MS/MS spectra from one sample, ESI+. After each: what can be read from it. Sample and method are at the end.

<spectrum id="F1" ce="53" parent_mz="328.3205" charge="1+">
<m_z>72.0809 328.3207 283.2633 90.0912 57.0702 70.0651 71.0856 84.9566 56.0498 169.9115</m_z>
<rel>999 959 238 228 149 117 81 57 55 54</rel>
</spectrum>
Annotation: C20H42NO2+; most likely C20H41NO2 as [M+H]+. No structure assigned. Class: Fatty Acyls. Retention 1408 s.
Structure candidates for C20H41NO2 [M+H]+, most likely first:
16% 2-(dimethylamino)ethyl hexadecanoate, CCCCCCCCCCCCCCCC(=O)OCCN(C)C
9% 1-(dimethylamino)ethyl hexadecanoate, CCCCCCCCCCCCCCCC(=O)OC(C)N(C)C
75% not listed
Peak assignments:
56.0498: C3H6N+
57.0702: C4H9+
70.0651: C4H8N+
71.0856: C5H11+
72.0809: C4H10N+
90.0912: C4H12NO+
283.2633: C18H35O2+ (loss of C2H7N)
328.3207: precursor

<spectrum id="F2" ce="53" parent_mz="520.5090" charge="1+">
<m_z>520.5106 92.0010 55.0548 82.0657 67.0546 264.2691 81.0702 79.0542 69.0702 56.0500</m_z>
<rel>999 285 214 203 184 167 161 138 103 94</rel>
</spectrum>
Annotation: ceramide; Cer 18:1;O2/16:0; C34H67NO3; [M+H-H2O]+. Retention 1357 s.
Peak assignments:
55.0548: C4H7+
56.0500: C3H6N+
67.0546: C5H7+
69.0702: C5H9+
79.0542: C6H7+
81.0702: C6H9+
82.0657: C5H8N+
264.2691: C18H34N+
520.5106: precursor

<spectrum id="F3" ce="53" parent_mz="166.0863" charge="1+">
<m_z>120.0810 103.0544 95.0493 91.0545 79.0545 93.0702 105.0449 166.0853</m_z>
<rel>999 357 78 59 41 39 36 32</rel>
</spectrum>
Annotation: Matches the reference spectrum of Phenylalanine. Formula C9H11NO2, ion [M+H]+, structure NC(Cc1ccccc1)C(=O)O. Compound class: Organic acids and derivatives > Carboxylic acids and derivatives. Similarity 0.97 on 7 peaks. Retention 1372 s.
Peak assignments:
79.0545: C6H7+ (*c1ccccc1)
91.0545: C7H7+ benzyl/tropylium
93.0702: C7H9+ (*Cc1ccccc1)
95.0493: C6H7O+ (loss of C3H5NO)
103.0544: C8H7+ (loss of CH5NO2)
120.0810: C8H10N+ phenylalanine immonium
166.0853: precursor

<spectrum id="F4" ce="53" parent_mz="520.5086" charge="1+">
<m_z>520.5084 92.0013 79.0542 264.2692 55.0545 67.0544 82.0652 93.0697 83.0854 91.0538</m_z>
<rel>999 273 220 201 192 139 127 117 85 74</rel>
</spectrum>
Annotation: Fragments are those of a ceramide. Mass fits Cer 18:1;O2/16:0, C34H67NO3, as [M+H-H2O]+. Retention 1415 s.
Peak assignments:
55.0545: C4H7+
67.0544: C5H7+
79.0542: C6H7+
82.0652: C5H8N+
83.0854: C6H11+
91.0538: C7H7+
93.0697: C7H9+
264.2692: C18H34N+
520.5084: precursor

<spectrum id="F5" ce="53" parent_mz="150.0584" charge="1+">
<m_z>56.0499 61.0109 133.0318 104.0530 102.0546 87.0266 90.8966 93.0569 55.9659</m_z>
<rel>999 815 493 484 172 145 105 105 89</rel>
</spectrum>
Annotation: Level 2: Methionine | C5H11NO2S | [M+H]+ | CSCCC(N)C(=O)O. Compound class: Organic acids and derivatives / Carboxylic acids and derivatives. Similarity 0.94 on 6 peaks. Retention 1420 s.
Peak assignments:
56.0499: C3H6N+ (loss of C2H6O2S)
61.0109: C2H5S+ (loss of C3H7NO2)
87.0266: C4H7S+ (loss of CH5NO2)
102.0546: C4H8NO2+ (loss of CH4S)
104.0530: C4H10NS+ (loss of CH2O2)
133.0318: C5H9O2S+ (loss of NH3)

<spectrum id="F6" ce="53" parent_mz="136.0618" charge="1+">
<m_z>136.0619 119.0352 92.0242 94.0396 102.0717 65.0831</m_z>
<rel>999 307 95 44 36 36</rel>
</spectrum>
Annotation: The ion is C5H6N5+. Retention 1408 s.
Peak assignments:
92.0242: C4H2N3+ (loss of CH4N2)
94.0396: C4H4N3+ (loss of CH2N2)
119.0352: C5H3N4+ (loss of NH3)
136.0619: precursor

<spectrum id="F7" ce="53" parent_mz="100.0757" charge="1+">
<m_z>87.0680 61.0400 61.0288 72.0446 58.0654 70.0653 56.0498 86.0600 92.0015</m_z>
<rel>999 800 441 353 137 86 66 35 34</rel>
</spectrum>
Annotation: The ion is C5H10NO+. Retention 1408 s.
Peak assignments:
56.0498: C3H6N+ (loss of C2H4O)
58.0654: C3H8N+ (loss of C2H2O)
70.0653: C4H8N+ (loss of CH2O)
72.0446: C3H6NO+ (loss of C2H4)

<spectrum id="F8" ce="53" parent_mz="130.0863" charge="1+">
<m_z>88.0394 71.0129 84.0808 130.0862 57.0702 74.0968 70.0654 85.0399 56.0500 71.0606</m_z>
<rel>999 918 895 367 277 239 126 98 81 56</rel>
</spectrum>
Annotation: C6H12NO2+; most likely C6H11NO2 as [M+H]+. No structure assigned. Class: Carboxylic acids and derivatives. Retention 1382 s.
Structure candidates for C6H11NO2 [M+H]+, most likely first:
33% Pipecolic acid, O=C(O)C1CCCCN1
4% 2-iminohexanoic acid, CCCCC(=N)C(=O)O
63% not listed
Peak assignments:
56.0500: C3H6N+ (loss of C3H6O2)
57.0702: C4H9+ (loss of C2H3NO2)
70.0654: C4H8N+ (loss of C2H4O2)
71.0129: C3H3O2+ (loss of C3H9N)
74.0968: C4H12N+ (loss of C2O2)
84.0808: C5H10N+ (loss of CH2O2)
88.0394: C3H6NO2+ (loss of C3H6)
130.0862: precursor

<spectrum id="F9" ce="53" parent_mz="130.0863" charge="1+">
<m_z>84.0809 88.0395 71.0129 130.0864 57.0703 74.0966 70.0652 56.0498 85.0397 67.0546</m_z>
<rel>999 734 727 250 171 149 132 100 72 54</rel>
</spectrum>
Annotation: C6H12NO2+; most likely C6H11NO2 as [M+H]+. No structure assigned. Class: Carboxylic acids and derivatives. Retention 1359 s.
Structure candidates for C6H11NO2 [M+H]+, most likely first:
34% Pipecolic acid, O=C(O)C1CCCCN1
4% 2-iminohexanoic acid, CCCCC(=N)C(=O)O
62% not listed
Peak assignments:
56.0498: C3H6N+ (loss of C3H6O2)
57.0703: C4H9+ (loss of C2H3NO2)
67.0546: C5H7+ (loss of CH5NO2)
70.0652: C4H8N+ (loss of C2H4O2)
71.0129: C3H3O2+ (loss of C3H9N)
74.0966: C4H12N+ (loss of C2O2)
84.0809: C5H10N+ (loss of CH2O2)
88.0395: C3H6NO2+ (loss of C3H6)
130.0864: precursor

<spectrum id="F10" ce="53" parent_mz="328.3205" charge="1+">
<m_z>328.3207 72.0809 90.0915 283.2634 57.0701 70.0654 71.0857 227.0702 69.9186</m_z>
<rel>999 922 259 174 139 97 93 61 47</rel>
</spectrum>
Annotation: C20H42NO2+; most likely C20H41NO2 as [M+H]+. No structure assigned. Class: Fatty Acyls. Retention 1363 s.
Structure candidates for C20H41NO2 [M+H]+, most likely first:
16% 2-(dimethylamino)ethyl hexadecanoate, CCCCCCCCCCCCCCCC(=O)OCCN(C)C
9% 1-(dimethylamino)ethyl hexadecanoate, CCCCCCCCCCCCCCCC(=O)OC(C)N(C)C
75% not listed
Peak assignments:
57.0701: C4H9+
70.0654: C4H8N+
71.0857: C5H11+
72.0809: C4H10N+
90.0915: C4H12NO+
283.2634: C18H35O2+ (loss of C2H7N)
328.3207: precursor

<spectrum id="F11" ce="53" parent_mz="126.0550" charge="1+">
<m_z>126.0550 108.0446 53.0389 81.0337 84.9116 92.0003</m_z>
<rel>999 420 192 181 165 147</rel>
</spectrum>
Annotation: The ion is C6H8NO2+. Retention 1360 s.
Structure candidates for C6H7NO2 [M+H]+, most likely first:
12% 6-(hydroxymethyl)pyridin-3-ol, OCc1ccc(O)cn1
5% 2H-pyran-2-carboxamide, NC(=O)C1C=CC=CO1
83% not listed
Peak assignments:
53.0389: C4H5+ (loss of C2H3NO2)
81.0337: C5H5O+ (loss of CH3NO)
108.0446: C6H6NO+ (loss of H2O)
126.0550: precursor

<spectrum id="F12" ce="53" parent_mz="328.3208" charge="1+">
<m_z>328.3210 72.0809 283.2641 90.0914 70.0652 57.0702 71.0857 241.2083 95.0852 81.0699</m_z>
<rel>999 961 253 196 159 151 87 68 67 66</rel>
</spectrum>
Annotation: C20H42NO2+; most likely C20H41NO2 as [M+H]+. No structure assigned. Class: Fatty Acyls. Retention 1385 s.
Structure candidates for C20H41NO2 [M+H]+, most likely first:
16% 2-(dimethylamino)ethyl hexadecanoate, CCCCCCCCCCCCCCCC(=O)OCCN(C)C
9% 1-(dimethylamino)ethyl hexadecanoate, CCCCCCCCCCCCCCCC(=O)OC(C)N(C)C
75% not listed
Peak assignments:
57.0702: C4H9+
70.0652: C4H8N+
71.0857: C5H11+
72.0809: C4H10N+
81.0699: C6H9+
90.0914: C4H12NO+
95.0852: C7H11+
283.2641: C18H35O2+ (loss of C2H7N)
328.3210: precursor

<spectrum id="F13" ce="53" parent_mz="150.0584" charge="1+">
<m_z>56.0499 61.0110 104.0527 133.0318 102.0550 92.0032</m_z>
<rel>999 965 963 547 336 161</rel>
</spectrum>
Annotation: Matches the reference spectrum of Methionine. Formula C5H11NO2S, ion [M+H]+, structure CSCCC(N)C(=O)O. Belongs to Organic acids and derivatives / Carboxylic acids and derivatives. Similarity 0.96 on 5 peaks. Retention 1375 s.
Peak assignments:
56.0499: C3H6N+ (loss of C2H6O2S)
61.0110: C2H5S+ (loss of C3H7NO2)
102.0550: C4H8NO2+ (loss of CH4S)
104.0527: C4H10NS+ (loss of CH2O2)
133.0318: C5H9O2S+ (loss of NH3)

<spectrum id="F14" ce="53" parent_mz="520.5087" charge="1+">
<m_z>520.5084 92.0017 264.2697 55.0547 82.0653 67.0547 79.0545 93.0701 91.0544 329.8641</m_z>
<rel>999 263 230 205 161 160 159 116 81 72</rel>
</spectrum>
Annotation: ceramide; Cer 18:1;O2/16:0; C34H67NO3; [M+H-H2O]+. Retention 1379 s.
Peak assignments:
55.0547: C4H7+
67.0547: C5H7+
79.0545: C6H7+
82.0653: C5H8N+
91.0544: C7H7+
93.0701: C7H9+
264.2697: C18H34N+
520.5084: precursor

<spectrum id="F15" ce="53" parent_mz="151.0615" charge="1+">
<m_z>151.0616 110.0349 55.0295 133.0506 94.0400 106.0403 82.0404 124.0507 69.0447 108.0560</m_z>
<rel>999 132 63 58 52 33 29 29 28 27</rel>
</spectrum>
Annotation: Level 3: related to the [M+H]+ ion of Hypoxanthine, O=c1[nH]cnc2[nH]cnc12, with +CH2 (+14.0157 Da). Ion C6H7N4O+, neutral C6H6N4O. Treat the relationship as a lead only. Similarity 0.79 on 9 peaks. Retention 1378 s.
Peak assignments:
55.0295: C2H3N2+ (loss of C4H4N2O)
69.0447: C3H5N2+ (loss of C3H2N2O)
82.0404: C3H4N3+ (loss of C3H3NO)
94.0400: C4H4N3+ (loss of C2H3NO)
106.0403: C5H4N3+ (loss of CH3NO)
108.0560: C5H6N3+ (loss of HNCO)
110.0349: C4H4N3O+ (loss of C2H3N)
124.0507: C5H6N3O+ (loss of HCN)
133.0506: C6H5N4+ (loss of H2O)
151.0616: precursor

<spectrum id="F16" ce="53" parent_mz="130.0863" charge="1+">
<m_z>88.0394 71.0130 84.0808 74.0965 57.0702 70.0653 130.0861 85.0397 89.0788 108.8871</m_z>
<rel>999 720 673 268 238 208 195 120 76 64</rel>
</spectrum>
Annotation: The ion is C6H12NO2+. Class: Carboxylic acids and derivatives. Retention 1404 s.
Peak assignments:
57.0702: C4H9+ (loss of C2H3NO2)
70.0653: C4H8N+ (loss of C2H4O2)
71.0130: C3H3O2+ (loss of C3H9N)
74.0965: C4H12N+ (loss of C2O2)
84.0808: C5H10N+ (loss of CH2O2)
88.0394: C3H6NO2+ (loss of C3H6)
130.0861: precursor

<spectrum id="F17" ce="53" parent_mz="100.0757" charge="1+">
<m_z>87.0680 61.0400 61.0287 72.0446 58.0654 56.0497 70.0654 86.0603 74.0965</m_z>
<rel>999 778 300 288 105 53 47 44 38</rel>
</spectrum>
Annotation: The ion is C5H10NO+. Retention 1376 s.
Peak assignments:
56.0497: C3H6N+ (loss of C2H4O)
58.0654: C3H8N+ (loss of C2H2O)
70.0654: C4H8N+ (loss of CH2O)
72.0446: C3H6NO+ (loss of C2H4)
86.0603: C4H8NO+ (loss of CH2)

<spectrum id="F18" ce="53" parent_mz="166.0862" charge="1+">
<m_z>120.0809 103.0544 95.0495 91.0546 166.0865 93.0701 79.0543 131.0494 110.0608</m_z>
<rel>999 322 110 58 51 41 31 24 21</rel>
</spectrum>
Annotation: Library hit: Phenylalanine; C9H11NO2; [M+H]+; NC(Cc1ccccc1)C(=O)O. Belongs to Organic acids and derivatives > Carboxylic acids and derivatives. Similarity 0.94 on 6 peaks. Retention 1395 s.
Peak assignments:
79.0543: C6H7+ (*c1ccccc1)
91.0546: C7H7+ benzyl/tropylium
93.0701: C7H9+ (*Cc1ccccc1)
95.0495: C6H7O+ (loss of C3H5NO)
103.0544: C8H7+ (loss of CH5NO2)
120.0809: C8H10N+ phenylalanine immonium
166.0865: precursor

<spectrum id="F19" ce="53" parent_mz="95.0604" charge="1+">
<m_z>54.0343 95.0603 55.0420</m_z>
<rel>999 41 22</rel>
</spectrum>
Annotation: The ion is C5H7N2+. Retention 1407 s.
Peak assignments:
54.0343: C3H4N+ (loss of C2H3N)
95.0603: precursor

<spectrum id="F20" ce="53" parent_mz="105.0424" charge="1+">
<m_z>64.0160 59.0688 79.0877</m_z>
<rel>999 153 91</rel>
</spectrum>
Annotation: The ion is C4H6N2Na+. This ion alone may not settle the call. Retention 1378 s.
Peak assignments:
64.0160: C2H3NNa+ (loss of C2H3N)

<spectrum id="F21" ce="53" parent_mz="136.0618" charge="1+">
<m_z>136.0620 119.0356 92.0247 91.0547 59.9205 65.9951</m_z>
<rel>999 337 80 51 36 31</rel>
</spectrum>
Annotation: The ion is C5H6N5+. Class: Imidazopyrimidines. Retention 1385 s.
Peak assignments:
92.0247: C4H2N3+ (loss of CH4N2)
119.0356: C5H3N4+ (loss of NH3)
136.0620: precursor

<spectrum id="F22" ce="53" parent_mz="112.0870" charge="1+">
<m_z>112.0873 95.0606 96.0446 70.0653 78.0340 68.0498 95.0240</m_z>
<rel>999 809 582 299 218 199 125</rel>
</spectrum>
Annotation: The ion is C5H10N3+. May be an in-source fragment. Retention 1376 s.
Peak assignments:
68.0498: C4H6N+ (loss of CH4N2)
70.0653: C4H8N+ (loss of CH2N2)
95.0606: C5H7N2+ (loss of NH3)
112.0873: precursor

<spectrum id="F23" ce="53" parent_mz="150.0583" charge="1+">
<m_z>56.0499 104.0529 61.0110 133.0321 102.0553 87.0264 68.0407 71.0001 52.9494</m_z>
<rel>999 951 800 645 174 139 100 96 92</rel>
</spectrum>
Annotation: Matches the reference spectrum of Methionine. Formula C5H11NO2S, ion [M+H]+, structure CSCCC(N)C(=O)O. (Carboxylic acids and derivatives). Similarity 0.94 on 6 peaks. Retention 1398 s.
Peak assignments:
56.0499: C3H6N+ (loss of C2H6O2S)
61.0110: C2H5S+ (loss of C3H7NO2)
87.0264: C4H7S+ (loss of CH5NO2)
102.0553: C4H8NO2+ (loss of CH4S)
104.0529: C4H10NS+ (loss of CH2O2)
133.0321: C5H9O2S+ (loss of NH3)

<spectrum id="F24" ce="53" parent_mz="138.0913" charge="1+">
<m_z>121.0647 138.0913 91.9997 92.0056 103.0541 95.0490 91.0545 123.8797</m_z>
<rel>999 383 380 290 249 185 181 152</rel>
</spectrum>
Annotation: The ion is C8H12NO+. Retention 1414 s.
Peak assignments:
91.0545: C7H7+ (loss of CH5NO)
95.0490: C6H7O+ (loss of C2H5N)
103.0541: C8H7+ (loss of H2O + NH3)
121.0647: C8H9O+ (loss of NH3)
138.0913: precursor

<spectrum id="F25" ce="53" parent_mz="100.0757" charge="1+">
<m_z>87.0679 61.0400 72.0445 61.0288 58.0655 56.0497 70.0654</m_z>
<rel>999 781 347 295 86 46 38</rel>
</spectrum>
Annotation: The ion is C5H10NO+. Retention 1363 s.
Peak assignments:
56.0497: C3H6N+ (loss of C2H4O)
58.0655: C3H8N+ (loss of C2H2O)
72.0445: C3H6NO+ (loss of C2H4)

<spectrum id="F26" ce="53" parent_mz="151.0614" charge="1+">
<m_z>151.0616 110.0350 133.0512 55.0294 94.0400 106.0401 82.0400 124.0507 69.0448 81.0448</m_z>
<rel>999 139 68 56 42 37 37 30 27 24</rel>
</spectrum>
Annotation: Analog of Hypoxanthine (O=c1[nH]cnc2[nH]cnc12); mass difference +14.0157, +CH2. That gives C6H6N4O ([M+H]+). Likely change: one more CH2 (methylated form or homolog). The formula is firmer than the structure. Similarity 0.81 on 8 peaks. Retention 1401 s.
Peak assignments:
55.0294: C2H3N2+ (loss of C4H4N2O)
69.0448: C3H5N2+ (loss of C3H2N2O)
81.0448: C4H5N2+ (loss of C2H2N2O)
82.0400: C3H4N3+ (loss of C3H3NO)
94.0400: C4H4N3+ (loss of C2H3NO)
106.0401: C5H4N3+ (loss of CH3NO)
110.0350: C4H4N3O+ (loss of C2H3N)
124.0507: C5H6N3O+ (loss of HCN)
133.0512: C6H5N4+ (loss of H2O)
151.0616: precursor

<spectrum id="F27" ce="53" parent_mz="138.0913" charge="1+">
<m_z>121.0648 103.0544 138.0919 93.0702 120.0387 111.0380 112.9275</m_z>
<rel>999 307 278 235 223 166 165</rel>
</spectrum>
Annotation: The ion is C8H12NO+. Class: Benzene and substituted derivatives. Retention 1392 s.
Peak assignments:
93.0702: C7H9+ (loss of CH3NO)
103.0544: C8H7+ (loss of H2O + NH3)
121.0648: C8H9O+ (loss of NH3)
138.0919: precursor

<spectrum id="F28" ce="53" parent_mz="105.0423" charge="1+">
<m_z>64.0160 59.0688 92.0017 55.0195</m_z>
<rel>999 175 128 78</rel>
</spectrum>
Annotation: The ion is C4H6N2Na+. This ion alone may not settle the call. Retention 1401 s.
Peak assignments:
64.0160: C2H3NNa+ (loss of C2H3N)

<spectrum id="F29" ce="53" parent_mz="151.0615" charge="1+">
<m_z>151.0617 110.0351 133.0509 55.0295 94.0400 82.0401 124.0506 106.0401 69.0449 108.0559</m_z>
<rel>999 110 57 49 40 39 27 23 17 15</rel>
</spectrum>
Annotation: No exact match. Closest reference: Hypoxanthine, O=c1[nH]cnc2[nH]cnc12 ([M+H]+ 137.0458), shifted by +14.0157 (+CH2). That gives C6H6N4O ([M+H]+). The scaffold is a hypothesis. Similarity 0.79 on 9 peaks. Retention 1356 s.
Peak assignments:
55.0295: C2H3N2+ (loss of C4H4N2O)
69.0449: C3H5N2+ (loss of C3H2N2O)
82.0401: C3H4N3+ (loss of C3H3NO)
94.0400: C4H4N3+ (loss of C2H3NO)
106.0401: C5H4N3+ (loss of CH3NO)
108.0559: C5H6N3+ (loss of HNCO)
110.0351: C4H4N3O+ (loss of C2H3N)
124.0506: C5H6N3O+ (loss of HCN)
133.0509: C6H5N4+ (loss of H2O)
151.0617: precursor

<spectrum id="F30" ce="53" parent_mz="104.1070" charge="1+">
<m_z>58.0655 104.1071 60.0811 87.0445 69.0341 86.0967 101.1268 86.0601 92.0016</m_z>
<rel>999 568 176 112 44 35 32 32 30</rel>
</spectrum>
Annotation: The ion is C5H14NO+. Class: Organonitrogen compounds. Retention 1398 s.
Peak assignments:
58.0655: C3H8N+ (loss of C2H6O)
60.0811: C3H10N+ (loss of C2H4O)
104.1071: precursor

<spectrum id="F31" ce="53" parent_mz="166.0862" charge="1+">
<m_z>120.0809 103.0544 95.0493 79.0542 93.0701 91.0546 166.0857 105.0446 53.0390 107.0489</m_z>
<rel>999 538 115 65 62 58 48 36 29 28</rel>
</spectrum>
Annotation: [M+H]+ of Phenylalanine (C9H11NO2); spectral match. NC(Cc1ccccc1)C(=O)O. Class: Organic acids and derivatives / Carboxylic acids and derivatives. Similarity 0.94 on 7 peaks. Retention 1417 s.
Peak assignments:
53.0390: C4H5+ (loss of C5H7NO2)
79.0542: C6H7+ (*c1ccccc1)
91.0546: C7H7+ benzyl/tropylium
93.0701: C7H9+ (*Cc1ccccc1)
95.0493: C6H7O+ (loss of C3H5NO)
103.0544: C8H7+ (loss of CH5NO2)
107.0489: C7H7O+ (loss of C2H5NO)
120.0809: C8H10N+ phenylalanine immonium
166.0857: precursor

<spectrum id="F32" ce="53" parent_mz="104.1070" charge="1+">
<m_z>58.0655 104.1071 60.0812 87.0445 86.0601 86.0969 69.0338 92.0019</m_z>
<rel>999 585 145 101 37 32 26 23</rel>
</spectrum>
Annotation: The ion is C5H14NO+. Class: Organonitrogen compounds. Retention 1373 s.
Peak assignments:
58.0655: C3H8N+ (loss of C2H6O)
60.0812: C3H10N+ (loss of C2H4O)
104.1071: precursor

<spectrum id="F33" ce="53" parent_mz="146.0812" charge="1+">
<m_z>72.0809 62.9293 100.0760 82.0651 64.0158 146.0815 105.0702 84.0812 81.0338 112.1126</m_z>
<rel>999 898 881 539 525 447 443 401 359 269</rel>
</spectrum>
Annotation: C6H12NO3+; most likely C6H11NO3 as [M+H]+. No structure assigned. Class: Carboxylic acids and derivatives. Retention 1369 s.
Structure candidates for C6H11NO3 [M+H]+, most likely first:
7% O=C(O)C1CCC(O)CN1
5% 3-amino-4-methyl-2-oxopentanoic acid, CC(C)C(N)C(=O)C(=O)O
5% 2-formamido-3-methylbutanoic acid, CC(C)C(NC=O)C(=O)O
83% not listed
Peak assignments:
72.0809: C4H10N+ (loss of C2H2O3)
81.0338: C5H5O+ (loss of CH7NO2)
82.0651: C5H8N+ (loss of CH2O2 + H2O)
84.0812: C5H10N+ (loss of CH2O3)
100.0760: C5H10NO+ (loss of CH2O2)
146.0815: precursor

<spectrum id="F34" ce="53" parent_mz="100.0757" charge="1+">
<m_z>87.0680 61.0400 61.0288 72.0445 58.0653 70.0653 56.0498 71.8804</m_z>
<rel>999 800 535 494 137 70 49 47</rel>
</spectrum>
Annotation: The ion is C5H10NO+. Retention 1408 s.
Peak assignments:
56.0498: C3H6N+ (loss of C2H4O)
58.0653: C3H8N+ (loss of C2H2O)
70.0653: C4H8N+ (loss of CH2O)
72.0445: C3H6NO+ (loss of C2H4)

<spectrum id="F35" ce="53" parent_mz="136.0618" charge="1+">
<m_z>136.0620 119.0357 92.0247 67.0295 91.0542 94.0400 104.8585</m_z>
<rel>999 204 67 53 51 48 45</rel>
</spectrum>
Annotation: The ion is C5H6N5+. Class: Imidazopyrimidines. Retention 1363 s.
Peak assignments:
67.0295: C3H3N2+ (loss of C2H3N3)
92.0247: C4H2N3+ (loss of CH4N2)
94.0400: C4H4N3+ (loss of CH2N2)
119.0357: C5H3N4+ (loss of NH3)
136.0620: precursor

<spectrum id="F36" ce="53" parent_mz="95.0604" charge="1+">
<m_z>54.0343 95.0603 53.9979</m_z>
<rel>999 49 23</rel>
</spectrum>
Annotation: The ion is C5H7N2+. Retention 1385 s.
Peak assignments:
54.0343: C3H4N+ (loss of C2H3N)
95.0603: precursor

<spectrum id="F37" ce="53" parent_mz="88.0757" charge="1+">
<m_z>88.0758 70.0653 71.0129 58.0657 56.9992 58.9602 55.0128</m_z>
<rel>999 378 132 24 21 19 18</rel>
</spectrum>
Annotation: C4H10NO+; most likely C4H9NO as [M+H]+. No structure assigned. Retention 1404 s.
Structure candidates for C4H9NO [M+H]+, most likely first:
15% 2-(1-Aziridinyl)ethanol, OCCN1CC1
6% pyrrolidin-3-ol, OC1CCNC1
6% Morpholine, C1COCCN1
4% 3-aminobutan-2-one, CC(=O)C(C)N
69% not listed
Peak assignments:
58.0657: C3H8N+ (loss of CH2O)
70.0653: C4H8N+ (loss of H2O)
88.0758: precursor

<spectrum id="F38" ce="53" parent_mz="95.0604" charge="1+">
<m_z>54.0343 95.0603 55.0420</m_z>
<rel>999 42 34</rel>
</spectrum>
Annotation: The ion is C5H7N2+. Retention 1362 s.
Peak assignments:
54.0343: C3H4N+ (loss of C2H3N)
95.0603: precursor

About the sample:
Organism or sample type: Mus musculus
MS platform: Thermo Q Exactive Orbitrap
Preparation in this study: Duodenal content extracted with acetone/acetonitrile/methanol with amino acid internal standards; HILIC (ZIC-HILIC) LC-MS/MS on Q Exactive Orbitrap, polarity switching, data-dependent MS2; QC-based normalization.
Time: 4 h after injection
Dose: 3 µg per mouse
Material: duodenum intestinal content
Treatment: intracerebroventricular leptin
Sample metadata: sample source: Intestinal content
Study: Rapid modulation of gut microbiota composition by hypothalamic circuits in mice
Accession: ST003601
